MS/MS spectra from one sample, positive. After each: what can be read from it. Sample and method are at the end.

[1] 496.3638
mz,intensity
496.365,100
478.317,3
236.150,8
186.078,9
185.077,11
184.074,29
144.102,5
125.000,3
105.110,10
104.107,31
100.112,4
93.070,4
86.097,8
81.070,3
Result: lyso-DGTS or lyso-DGTA betaine lipid; LDGTS 18:3; C28H49NO6; [M+H]+. Elutes at 9.6 min.
Peak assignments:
81.070: C6H9+
93.070: C7H9+
100.112: C6H14N+
144.102: C7H14NO2+
236.150: C10H22NO5+
496.365: precursor

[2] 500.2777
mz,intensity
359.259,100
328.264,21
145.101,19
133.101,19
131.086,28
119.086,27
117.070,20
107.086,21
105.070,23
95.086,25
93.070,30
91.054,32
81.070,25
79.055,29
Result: Level 3: LPE 20:5 | C25H42NO7P | [M+H]+. Elutes at 9.6 min.
Peak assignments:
79.055: C6H7+
81.070: C6H9+
91.054: C7H7+
93.070: C7H9+
95.086: C7H11+
105.070: C8H9+
107.086: C8H11+
117.070: C9H9+
119.086: C9H11+
131.086: C10H11+
133.101: C10H13+
145.101: C11H13+
328.264: C22H34NO+ loss of C3H9O6P
359.259: C23H35O3+ loss of C2H8NO4P

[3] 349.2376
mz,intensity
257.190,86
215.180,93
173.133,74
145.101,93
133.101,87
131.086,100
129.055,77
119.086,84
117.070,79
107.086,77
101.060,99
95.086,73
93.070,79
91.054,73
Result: Ion formula C21H33O4+; adduct and structure open. Estimated probability 1.00. Elutes at 9.6 min.
Peak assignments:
91.054: C7H7+
93.070: C7H9+
95.086: C7H11+
101.060: C5H9O2+
107.086: C8H11+
117.070: C9H9+
119.086: C9H11+
129.055: C6H9O3+
131.086: C10H11+
133.101: C10H13+
145.101: C11H13+
173.133: C13H17+ loss of C8H16O4
215.180: C16H23+ loss of C5H10O4
257.190: C18H25O+ loss of C3H8O3

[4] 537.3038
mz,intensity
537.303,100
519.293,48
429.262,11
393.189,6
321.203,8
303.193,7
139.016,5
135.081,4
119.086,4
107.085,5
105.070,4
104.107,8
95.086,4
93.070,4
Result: Ion C27H46NaO9+, likely [M+Na]+ of C27H46O9; structure open. Estimated probability 0.97. Elutes at 9.5 min.
Peak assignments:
93.070: C7H9+
95.086: C7H11+
105.070: C8H9+
107.085: C8H11+
119.086: C9H11+
135.081: C9H11O+
303.193: C17H28NaO3+
321.203: C17H30NaO4+
393.189: C19H30NaO7+ loss of C8H16O2
429.262: C24H38NaO5+ loss of C3H8O4
519.293: C27H44NaO8+ loss of H2O
537.303: precursor

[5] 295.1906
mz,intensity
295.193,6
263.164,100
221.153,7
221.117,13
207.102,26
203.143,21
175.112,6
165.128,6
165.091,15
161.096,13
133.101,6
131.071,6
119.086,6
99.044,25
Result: Ion C17H27O4+, likely [M+H]+ of C17H26O4; structure open. Estimated probability 0.94. Elutes at 9.7 min.
Peak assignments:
99.044: C5H7O2+ loss of C12H20O2
119.086: C9H11+ loss of C8H16O4
131.071: C6H11O3+ loss of C11H16O
133.101: C10H13+ loss of C7H14O4
161.096: C11H13O+ loss of C6H14O3
165.091: C10H13O2+ loss of C7H14O2
165.128: C11H17O+ loss of C6H10O3
175.112: C12H15O+ loss of C5H12O3
203.143: C14H19O+ loss of C3H8O3
207.102: C12H15O3+ loss of C5H12O
221.117: C13H17O3+ loss of C4H10O
263.164: C16H23O3+ loss of CH4O
295.193: precursor

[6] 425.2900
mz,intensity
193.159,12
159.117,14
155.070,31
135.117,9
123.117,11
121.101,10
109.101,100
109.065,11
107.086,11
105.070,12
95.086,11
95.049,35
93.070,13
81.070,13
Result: Ion formula C24H41O6+; adduct and structure open. Estimated probability 1.00. Elutes at 9.5 min.
Peak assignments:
81.070: C6H9+
93.070: C7H9+
95.049: C6H7O+
95.086: C7H11+
105.070: C8H9+
107.086: C8H11+
109.065: C7H9O+
109.101: C8H13+
121.101: C9H13+
123.117: C9H15+
135.117: C10H15+
155.070: C8H11O3+
159.117: C12H15+
193.159: C13H21O+

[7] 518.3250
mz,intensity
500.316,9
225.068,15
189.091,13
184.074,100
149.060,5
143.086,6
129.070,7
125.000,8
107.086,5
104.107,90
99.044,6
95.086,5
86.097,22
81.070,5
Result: LPC 18:3, C26H48NO7P, [M+H]+; lysophosphatidylcholine by its class-specific fragments. Elutes at 9.6 min.
Peak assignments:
81.070: C6H9+
86.097: C5H12N+
95.086: C7H11+
99.044: C5H7O2+
104.107: C5H14NO+
107.086: C8H11+
125.000: C2H6O4P+
129.070: C10H9+
143.086: C11H11+
149.060: C9H9O2+
184.074: C5H15NO4P+
189.091: C12H13O2+
225.068: C11H14O3P+

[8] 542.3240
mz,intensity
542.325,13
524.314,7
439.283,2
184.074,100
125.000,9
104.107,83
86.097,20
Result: LPC 20:5, C28H48NO7P, [M+H]+; lysophosphatidylcholine by its class-specific fragments. Elutes at 9.6 min.
Peak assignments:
86.097: C5H12N+
104.107: C5H14NO+
125.000: C2H6O4P+
184.074: C5H15NO4P+
524.314: C28H47NO6P+ loss of H2O
542.325: precursor

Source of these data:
Source given for the study: Ocean Environmental Samples
MS platform: Q Exactive
Sample: method: Q Exactive
Data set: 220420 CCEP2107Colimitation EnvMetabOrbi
